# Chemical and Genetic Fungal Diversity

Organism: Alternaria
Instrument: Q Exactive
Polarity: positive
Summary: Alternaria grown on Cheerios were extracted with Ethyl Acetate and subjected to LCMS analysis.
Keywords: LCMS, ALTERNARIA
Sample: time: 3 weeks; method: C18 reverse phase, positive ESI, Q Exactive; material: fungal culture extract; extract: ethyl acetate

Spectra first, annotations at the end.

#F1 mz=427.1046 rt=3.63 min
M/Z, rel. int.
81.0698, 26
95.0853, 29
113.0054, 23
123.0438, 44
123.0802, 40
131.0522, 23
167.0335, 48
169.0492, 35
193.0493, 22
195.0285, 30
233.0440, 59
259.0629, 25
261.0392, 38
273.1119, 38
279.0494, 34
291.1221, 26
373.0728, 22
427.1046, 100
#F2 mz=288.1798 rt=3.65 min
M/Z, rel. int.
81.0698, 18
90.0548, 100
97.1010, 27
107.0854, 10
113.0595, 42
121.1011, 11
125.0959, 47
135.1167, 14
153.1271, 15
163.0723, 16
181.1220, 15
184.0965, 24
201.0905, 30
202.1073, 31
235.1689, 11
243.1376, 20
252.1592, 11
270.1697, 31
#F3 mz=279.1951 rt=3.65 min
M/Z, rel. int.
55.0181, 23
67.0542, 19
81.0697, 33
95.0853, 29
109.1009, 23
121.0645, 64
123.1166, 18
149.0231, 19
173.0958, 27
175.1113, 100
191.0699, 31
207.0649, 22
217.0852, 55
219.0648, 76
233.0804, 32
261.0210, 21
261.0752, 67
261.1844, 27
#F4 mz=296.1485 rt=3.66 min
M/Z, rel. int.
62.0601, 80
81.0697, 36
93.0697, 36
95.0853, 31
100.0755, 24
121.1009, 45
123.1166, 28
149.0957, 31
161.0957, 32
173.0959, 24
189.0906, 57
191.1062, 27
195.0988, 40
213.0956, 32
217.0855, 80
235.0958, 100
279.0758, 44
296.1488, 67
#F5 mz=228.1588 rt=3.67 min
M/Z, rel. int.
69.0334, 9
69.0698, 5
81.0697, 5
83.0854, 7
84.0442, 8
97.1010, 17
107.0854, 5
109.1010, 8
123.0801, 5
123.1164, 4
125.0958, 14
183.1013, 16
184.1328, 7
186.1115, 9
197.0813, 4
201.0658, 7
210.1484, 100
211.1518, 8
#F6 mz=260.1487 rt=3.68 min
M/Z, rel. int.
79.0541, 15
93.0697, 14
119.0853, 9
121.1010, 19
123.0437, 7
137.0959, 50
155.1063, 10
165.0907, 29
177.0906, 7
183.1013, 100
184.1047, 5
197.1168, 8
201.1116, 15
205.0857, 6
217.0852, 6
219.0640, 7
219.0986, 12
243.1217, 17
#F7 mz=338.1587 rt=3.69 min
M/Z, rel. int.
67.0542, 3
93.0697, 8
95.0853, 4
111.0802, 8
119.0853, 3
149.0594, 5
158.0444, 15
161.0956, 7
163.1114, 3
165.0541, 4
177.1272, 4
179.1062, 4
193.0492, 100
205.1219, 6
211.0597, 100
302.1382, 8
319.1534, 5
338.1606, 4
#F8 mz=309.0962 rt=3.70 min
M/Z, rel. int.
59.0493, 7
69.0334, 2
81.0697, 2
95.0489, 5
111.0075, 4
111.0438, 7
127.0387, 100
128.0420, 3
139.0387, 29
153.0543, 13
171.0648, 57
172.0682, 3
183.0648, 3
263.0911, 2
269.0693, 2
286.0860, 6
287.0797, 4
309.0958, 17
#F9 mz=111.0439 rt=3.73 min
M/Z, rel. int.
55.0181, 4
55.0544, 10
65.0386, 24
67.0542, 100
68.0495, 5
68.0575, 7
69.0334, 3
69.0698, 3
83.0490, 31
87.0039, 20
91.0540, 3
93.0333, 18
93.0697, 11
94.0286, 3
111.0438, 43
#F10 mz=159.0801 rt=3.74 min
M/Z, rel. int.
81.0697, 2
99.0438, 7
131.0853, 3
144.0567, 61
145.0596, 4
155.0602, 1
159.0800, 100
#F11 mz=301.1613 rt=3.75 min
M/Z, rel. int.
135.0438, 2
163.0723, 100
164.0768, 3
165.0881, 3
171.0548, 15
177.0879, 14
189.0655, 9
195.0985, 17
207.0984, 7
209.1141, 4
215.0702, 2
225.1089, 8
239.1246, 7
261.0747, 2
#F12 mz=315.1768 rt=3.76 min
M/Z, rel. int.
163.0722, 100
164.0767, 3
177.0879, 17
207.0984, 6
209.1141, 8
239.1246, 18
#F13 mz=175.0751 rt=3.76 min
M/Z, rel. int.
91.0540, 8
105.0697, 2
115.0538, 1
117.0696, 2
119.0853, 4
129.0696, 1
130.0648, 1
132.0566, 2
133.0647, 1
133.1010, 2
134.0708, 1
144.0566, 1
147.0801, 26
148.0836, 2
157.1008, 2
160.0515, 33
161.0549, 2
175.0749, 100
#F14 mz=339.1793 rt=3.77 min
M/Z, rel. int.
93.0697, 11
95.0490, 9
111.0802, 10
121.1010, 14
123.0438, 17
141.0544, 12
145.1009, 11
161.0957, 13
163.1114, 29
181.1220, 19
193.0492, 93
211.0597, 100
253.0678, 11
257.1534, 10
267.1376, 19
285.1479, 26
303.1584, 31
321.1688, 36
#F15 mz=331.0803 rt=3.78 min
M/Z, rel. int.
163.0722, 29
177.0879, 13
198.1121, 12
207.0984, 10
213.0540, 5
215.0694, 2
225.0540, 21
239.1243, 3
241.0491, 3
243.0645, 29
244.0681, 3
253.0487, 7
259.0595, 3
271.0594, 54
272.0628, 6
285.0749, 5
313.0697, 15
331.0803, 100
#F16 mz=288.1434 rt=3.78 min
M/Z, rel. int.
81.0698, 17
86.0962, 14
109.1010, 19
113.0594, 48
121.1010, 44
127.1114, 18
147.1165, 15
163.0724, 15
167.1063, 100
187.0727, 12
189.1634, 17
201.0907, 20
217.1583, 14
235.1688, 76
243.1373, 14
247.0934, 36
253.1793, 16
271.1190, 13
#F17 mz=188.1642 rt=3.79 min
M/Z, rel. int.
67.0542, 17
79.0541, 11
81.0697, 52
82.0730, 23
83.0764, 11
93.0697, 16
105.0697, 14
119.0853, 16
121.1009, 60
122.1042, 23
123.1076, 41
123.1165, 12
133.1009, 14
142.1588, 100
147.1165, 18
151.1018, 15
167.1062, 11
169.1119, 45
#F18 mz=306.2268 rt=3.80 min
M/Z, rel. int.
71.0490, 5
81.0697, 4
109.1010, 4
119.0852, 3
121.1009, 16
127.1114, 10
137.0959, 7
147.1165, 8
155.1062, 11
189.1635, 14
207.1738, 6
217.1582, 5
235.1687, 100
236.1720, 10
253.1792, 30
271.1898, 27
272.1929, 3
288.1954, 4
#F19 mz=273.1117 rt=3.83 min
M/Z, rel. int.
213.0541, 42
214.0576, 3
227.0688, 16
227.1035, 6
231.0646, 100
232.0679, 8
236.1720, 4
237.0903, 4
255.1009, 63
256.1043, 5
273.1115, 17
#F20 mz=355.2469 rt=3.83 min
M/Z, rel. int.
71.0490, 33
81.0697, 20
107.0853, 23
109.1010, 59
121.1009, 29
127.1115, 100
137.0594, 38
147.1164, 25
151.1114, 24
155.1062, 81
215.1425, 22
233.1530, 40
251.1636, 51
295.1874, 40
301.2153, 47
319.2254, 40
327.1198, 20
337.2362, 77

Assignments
F1 (427.1046): Composition C19H23O9S+; not identified further.
Peak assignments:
427.1046 = C19H23O9S+ (precursor)
373.0728 = C19H17O6S+
291.1221 = C16H19O5+
279.0494 = C13H11O7+
273.1119 = C16H17O4+
261.0392 = C13H9O6+
259.0629 = C11H15O5S+
233.0440 = C12H9O5+
195.0285 = C9H7O5+
193.0493 = C10H9O4+
169.0492 = C8H9O4+
167.0335 = C8H7O4+
131.0522 = C6H11OS+
123.0802 = C8H11O+
123.0438 = C7H7O2+
113.0054 = C5H5OS+
95.0853 = C7H11+
81.0698 = C6H9+
F2 (288.1798): Ion C14H26NO5+, likely [M+H]+ of C14H25NO5; structure open. Class: Carboxylic acids and derivatives. Confidence 0.93.
Peak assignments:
270.1697 = C14H24NO4+
252.1592 = C14H22NO3+
202.1073 = C9H16NO4+
184.0965 = C9H14NO3+
181.1220 = C11H17O2+
153.1271 = C10H17O+
135.1167 = C10H15+
125.0959 = C8H13O+
113.0595 = C6H9O2+
107.0854 = C8H11+
97.1010 = C7H13+
90.0548 = C3H8NO2+
81.0698 = C6H9+
F3 (279.1951): Composition C17H27O3+; not identified further. Confidence 0.99.
Peak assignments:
261.1844 = C17H25O2+
175.1113 = C12H15O+
123.1166 = C9H15+
121.0645 = C8H9O+
109.1009 = C8H13+
95.0853 = C7H11+
81.0697 = C6H9+
67.0542 = C5H7+
55.0181 = C3H3O+
F4 (296.1485): Ion C15H22NO5+, likely [M+H]+ of C15H21NO5; structure open.
Peak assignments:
296.1488 = C15H22NO5+ (precursor)
235.0958 = C13H15O4+
217.0855 = C13H13O3+
191.1062 = C12H15O2+
189.0906 = C12H13O2+
173.0959 = C12H13O+
161.0957 = C11H13O+
149.0957 = C10H13O+
123.1166 = C9H15+
100.0755 = C5H10NO+
95.0853 = C7H11+
93.0697 = C7H9+
81.0697 = C6H9+
62.0601 = C2H8NO+
F5 (228.1588): Ion C12H22NO3+, likely [M+H]+ of C12H21NO3; structure open.
Peak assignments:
210.1484 = C12H20NO2+
186.1115 = C9H16NO3+
184.1328 = C10H18NO2+
183.1013 = C10H15O3+
125.0958 = C8H13O+
123.0801 = C8H11O+
109.1010 = C8H13+
107.0854 = C8H11+
97.1010 = C7H13+
84.0442 = C4H6NO+
83.0854 = C6H11+
81.0697 = C6H9+
69.0698 = C5H9+
69.0334 = C4H5O+
F6 (260.1487): Composition C12H22NO5+; not identified further. Confidence 1.00.
Peak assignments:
243.1217 = C12H19O5+
201.1116 = C10H17O4+
197.1168 = C11H17O3+
183.1013 = C10H15O3+
177.0906 = C11H13O2+
165.0907 = C10H13O2+
155.1063 = C9H15O2+
137.0959 = C9H13O+
123.0437 = C7H7O2+
119.0853 = C9H11+
93.0697 = C7H9+
79.0541 = C6H7+
F7 (338.1587): Composition C17H24NO6+; not identified further.
Peak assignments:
338.1606 = C17H24NO6+ (precursor)
302.1382 = C17H20NO4+
211.0597 = C10H11O5+
205.1219 = C13H17O2+
193.0492 = C10H9O4+
179.1062 = C11H15O2+
161.0956 = C11H13O+
158.0444 = C6H8NO4+
149.0594 = C9H9O2+
111.0802 = C7H11O+
93.0697 = C7H9+
F8 (309.0962): Tentative composition C15H17O7+.
Peak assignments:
309.0958 = C15H17O7+ (precursor)
171.0648 = C8H11O4+
153.0543 = C8H9O3+
139.0387 = C7H7O3+
127.0387 = C6H7O3+
111.0438 = C6H7O2+
111.0075 = C5H3O3+
95.0489 = C6H7O+
59.0493 = C3H7O+
F9 (111.0439): Composition C6H7O2+; not identified further.
Peak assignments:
111.0438 = C6H7O2+ (precursor)
93.0333 = C6H5O+
83.0490 = C5H7O+
67.0542 = C5H7+
65.0386 = C5H5+
55.0544 = C4H7+
F10 (159.0801): Composition C11H11O+; not identified further.
Peak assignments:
159.0800 = C11H11O+ (precursor)
144.0567 = C10H8O+•
131.0853 = C10H11+
F11 (301.1613): Ion C11H21N6O4+, likely [M+H]+ of C11H20N6O4; structure open. Confidence 0.93.
Peak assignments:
239.1246 = C9H15N6O2+
225.1089 = C8H13N6O2+
209.1141 = C8H13N6O+
207.0984 = C8H11N6O+
195.0985 = C7H11N6O+
163.0723 = C6H7N6+
Possible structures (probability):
COCNc1nc(N(CO)COC)nc(N(CO)COC)n1 as [M+H-H2O]+ (0.18)
COCNc1nc(NC(C)=O)nc(N(COC)COC)n1 as [M+H]+ (0.07)
COCN(CO)c1nc(NCO)nc(N(COC)COC)n1 as [M+H-H2O]+ (0.06)
COCNc1nc(N(C)COC)nc(N(C=O)COC)n1 as [M+H]+ (0.04)
not listed (0.65)
F12 (315.1768): Composition C12H23N6O4+; not identified further. Another ion of the same compound would help confirm this.
Peak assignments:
239.1246 = C9H15N6O2+
209.1141 = C8H13N6O+
163.0722 = C6H7N6+
F13 (175.0751): Composition C11H11O2+; not identified further.
Peak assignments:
175.0749 = C11H11O2+ (precursor)
160.0515 = C10H8O2+•
147.0801 = C10H11O+
129.0696 = C10H9+
119.0853 = C9H11+
117.0696 = C9H9+
105.0697 = C8H9+
91.0540 = C7H7+
F14 (339.1793): Composition C18H27O6+; not identified further.
Peak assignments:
321.1688 = C18H25O5+
303.1584 = C18H23O4+
285.1479 = C18H21O3+
267.1376 = C18H19O2+
257.1534 = C17H21O2+
211.0597 = C10H11O5+
193.0492 = C10H9O4+
181.1220 = C11H17O2+
163.1114 = C11H15O+
161.0957 = C11H13O+
145.1009 = C11H13+
141.0544 = C7H9O3+
123.0438 = C7H7O2+
111.0802 = C7H11O+
95.0490 = C6H7O+
93.0697 = C7H9+
F15 (331.0803): Composition C17H15O7+; not identified further.
Peak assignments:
331.0803 = C17H15O7+ (precursor)
313.0697 = C17H13O6+
285.0749 = C16H13O5+
271.0594 = C15H11O5+
259.0595 = C14H11O5+
253.0487 = C15H9O4+
243.0645 = C14H11O4+
241.0491 = C14H9O4+
225.0540 = C14H9O3+
215.0694 = C13H11O3+
213.0540 = C13H9O3+
F16 (288.1434): Ion C13H22NO6+, likely [M+NH4]+ of C13H18O6; structure open.
Peak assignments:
167.1063 = C10H15O2+
147.1165 = C11H15+
127.1114 = C8H15O+
113.0594 = C6H9O2+
109.1010 = C8H13+
81.0698 = C6H9+
F17 (188.1642): Ion C10H22NO2+, likely [M+H]+ of C10H21NO2; structure open. Confidence 1.00.
Peak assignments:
142.1588 = C9H20N+
123.1165 = C9H15+
93.0697 = C7H9+
81.0697 = C6H9+
79.0541 = C6H7+
67.0542 = C5H7+
Possible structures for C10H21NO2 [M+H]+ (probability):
2-Aminodecanoic acid, CCCCCCCCC(N)C(=O)O (0.19)
not listed (0.81)
F18 (306.2268): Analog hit: FA 13:1;O3 | [M+NH4]+ | delta +28.0313 | +C2H4. So [M+NH4]+ of C15H28O5. The scaffold is a hypothesis.
Peak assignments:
271.1898 = C15H27O4+
253.1792 = C15H25O3+
235.1687 = C15H23O2+
217.1582 = C15H21O+
207.1738 = C14H23O+
189.1635 = C14H21+
147.1165 = C11H15+
137.0959 = C9H13O+
119.0852 = C9H11+
109.1010 = C8H13+
81.0697 = C6H9+
F19 (273.1117): Ion C16H17O4+, likely [M+H]+ of C16H16O4; structure open.
Peak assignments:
273.1115 = C16H17O4+ (precursor)
255.1009 = C16H15O3+
237.0903 = C16H13O2+
231.0646 = C13H11O4+
213.0541 = C13H9O3+
Possible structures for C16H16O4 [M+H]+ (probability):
Penicixanthene E, CC1CC2C3=C(CC(O)CC3=O)Oc3cccc(c32)O1 (0.11)
not listed (0.89)
F20 (355.2469): Ion C20H35O5+, likely [M+H]+ of C20H34O5; structure open.
Peak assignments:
337.2362 = C20H33O4+
319.2254 = C20H31O3+
301.2153 = C20H29O2+
251.1636 = C15H23O3+
155.1062 = C9H15O2+
151.1114 = C10H15O+
147.1164 = C11H15+
137.0594 = C8H9O2+
127.1115 = C8H15O+
109.1010 = C8H13+
107.0853 = C8H11+
81.0697 = C6H9+
71.0490 = C4H7O+
